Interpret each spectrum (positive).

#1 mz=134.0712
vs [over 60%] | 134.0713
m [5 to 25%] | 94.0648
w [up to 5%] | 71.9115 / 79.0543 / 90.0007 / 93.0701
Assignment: Likely formula C7H7N3 ([M+H]+, ion C7H8N3+). Confidence 0.91. RT = 8.4 min.
Annotated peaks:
- 79.0543: C6H7+ loss of CHN3
- 94.0648: C6H8N+ loss of CN2
- 134.0713: precursor
Ranked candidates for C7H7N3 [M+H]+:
- 0.09 5-methyl-3H-pyrazolo[3,4-c]pyridine, Cc1cc2c(cn1)N=NC2
- 0.06 6-methyl-3H-pyrazolo[3,4-b]pyridine, Cc1ccc2c(n1)N=NC2
- 0.06 1-Methylbenzotriazole, Cn1nnc2ccccc21
- 0.79 not listed

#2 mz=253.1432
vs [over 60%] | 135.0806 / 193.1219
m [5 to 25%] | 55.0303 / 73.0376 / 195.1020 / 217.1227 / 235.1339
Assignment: Likely formula C14H20O4 ([M+H]+, ion C14H21O4+). Confidence 0.94. RT = 3.2 min.
Annotated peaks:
- 135.0806: C9H11O+ loss of C5H10O3
- 193.1219: C12H17O2+ loss of C2H4O2
- 195.1020: C11H15O3+ loss of C3H6O
- 217.1227: C14H17O2+ loss of 2 H2O

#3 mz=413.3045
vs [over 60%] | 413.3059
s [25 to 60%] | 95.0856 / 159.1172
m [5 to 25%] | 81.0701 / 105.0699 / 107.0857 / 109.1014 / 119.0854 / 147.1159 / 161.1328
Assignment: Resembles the [M+H]+ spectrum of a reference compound (CC(=CCCC(C)C1CCC2(C)C3=CCC4C(C)(C)C(=O)CCC4(C)C3CCC12C)C(=O)O, m/z 455.3520); the precursor differs by -C3H6. That gives C27H40O3 ([M+H]+). The scaffold is a hypothesis. RT = 4.6 min.
Annotated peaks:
- 81.0701: C6H9+
- 95.0856: C7H11+
- 105.0699: C8H9+
- 107.0857: C8H11+
- 109.1014: C8H13+
- 119.0854: C9H11+
- 147.1159: C11H15+
- 159.1172: C12H15+
- 161.1328: C12H17+
- 413.3059: precursor

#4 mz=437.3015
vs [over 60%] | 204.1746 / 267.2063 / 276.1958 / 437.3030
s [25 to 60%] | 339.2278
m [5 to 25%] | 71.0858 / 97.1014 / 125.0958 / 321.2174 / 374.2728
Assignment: Composition C24H41N2O5+; not identified further. Confidence 0.93. RT = 5.0 min.
Annotated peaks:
- 71.0858: C5H11+
- 97.1014: C7H13+
- 125.0958: C8H13O+
- 204.1746: C14H22N+
- 267.2063: C15H27N2O2+ loss of C9H14O3
- 276.1958: C17H26NO2+ loss of C7H15NO3
- 321.2174: C18H29N2O3+ loss of C6H12O2
- 339.2278: C18H31N2O4+ loss of C6H10O
- 437.3030: precursor

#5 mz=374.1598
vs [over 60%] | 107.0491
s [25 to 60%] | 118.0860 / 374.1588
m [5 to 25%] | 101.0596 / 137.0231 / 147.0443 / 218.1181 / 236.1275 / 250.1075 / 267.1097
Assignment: Tentative composition C20H24NO6+. Confidence 0.68. RT = 2.6 min.
Annotated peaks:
- 101.0596: C5H9O2+
- 107.0491: C7H7O+
- 118.0860: C5H12NO2+
- 137.0231: C7H5O3+
- 147.0443: C9H7O2+
- 218.1181: C13H16NO2+ loss of C7H8O4
- 236.1275: C13H18NO3+ loss of C7H6O3
- 250.1075: C13H16NO4+ loss of C7H8O2
- 374.1588: precursor
Ranked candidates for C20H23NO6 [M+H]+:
- 0.12 O=C(O)CCCCNC(Cc1ccc(O)cc1)C(=O)c1ccc(O)cc1O (in silico)
- 0.88 not listed

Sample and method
Source: Rattus
Mass spectrometer: Q Exactive
Preparation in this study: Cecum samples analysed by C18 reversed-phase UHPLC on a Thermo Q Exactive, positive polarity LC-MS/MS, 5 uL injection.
Material: cecum
Method: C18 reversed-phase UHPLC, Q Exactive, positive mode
Dataset: SEED - Rat Cecum
Tags: SEED, CMI, rat, cecum
